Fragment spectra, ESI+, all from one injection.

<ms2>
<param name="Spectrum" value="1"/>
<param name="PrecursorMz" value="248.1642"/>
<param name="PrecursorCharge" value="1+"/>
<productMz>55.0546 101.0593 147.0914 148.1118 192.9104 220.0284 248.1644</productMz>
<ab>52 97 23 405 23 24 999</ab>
<annotation>"C4H7+" "C5H9O2+" "" "C10H14N+" "" "" "C15H22NO2+ precursor"</annotation>
</ms2>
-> Composition C15H22NO2+; not identified further. Retention 2.4 min.

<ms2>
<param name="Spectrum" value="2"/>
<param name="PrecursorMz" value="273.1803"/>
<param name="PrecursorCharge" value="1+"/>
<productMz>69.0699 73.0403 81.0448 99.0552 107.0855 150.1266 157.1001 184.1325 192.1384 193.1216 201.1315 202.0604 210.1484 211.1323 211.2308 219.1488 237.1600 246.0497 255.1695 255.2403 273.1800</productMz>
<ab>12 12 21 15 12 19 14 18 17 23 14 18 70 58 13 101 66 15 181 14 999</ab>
<annotation>"C5H9+" "C2H5N2O+" "C4H5N2+" "C4H7N2O+" "C8H11+" "C10H16N+" "C12H13+" "C10H18NO2+ (C3H7NO2 lost)" "C12H18NO+ (CH7NO3 lost)" "C12H17O2+ (CH8N2O2 lost)" "" "" "C12H20NO2+ (CH5NO2 lost)" "C12H19O3+ (CH6N2O lost)" "" "C13H19N2O+ (3 H2O lost)" "C13H21N2O2+ (2 H2O lost)" "" "C13H23N2O3+ (H2O lost)" "" "C13H25N2O4+ precursor"</annotation>
</ms2>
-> C13H25N2O4+; most likely C13H24N2O4 as [M+H]+. No structure assigned. Retention 2.4 min.

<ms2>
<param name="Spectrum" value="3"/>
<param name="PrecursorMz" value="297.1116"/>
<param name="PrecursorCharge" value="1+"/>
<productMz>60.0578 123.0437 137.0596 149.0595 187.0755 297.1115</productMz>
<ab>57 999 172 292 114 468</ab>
<annotation>"" "C7H7O2+" "C8H9O2+" "C9H9O2+" "C12H11O2+" "C18H17O4+ precursor"</annotation>
</ms2>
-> Composition C18H17O4+; not identified further. Retention 2.4 min.

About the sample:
Organism or sample type: Mus musculus
Acquired on: Q Exactive
Study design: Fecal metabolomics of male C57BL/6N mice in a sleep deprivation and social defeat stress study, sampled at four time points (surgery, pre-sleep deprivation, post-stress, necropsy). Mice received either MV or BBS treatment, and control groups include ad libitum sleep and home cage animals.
Sample: method: C18 reverse phase, positive mode, Q Exactive; strain: C57BL/6N; treatment: MV; sleep: sleep deprivation; latitude and longitude as deposited: 42.06 N, 87.67 W; extract: methanol-water (1:1); time: necropsy; material: stool
Project: ONR Primary - Stool
Tags: sleep, GNPS, ONR, Stool, Metabolomics
MassIVE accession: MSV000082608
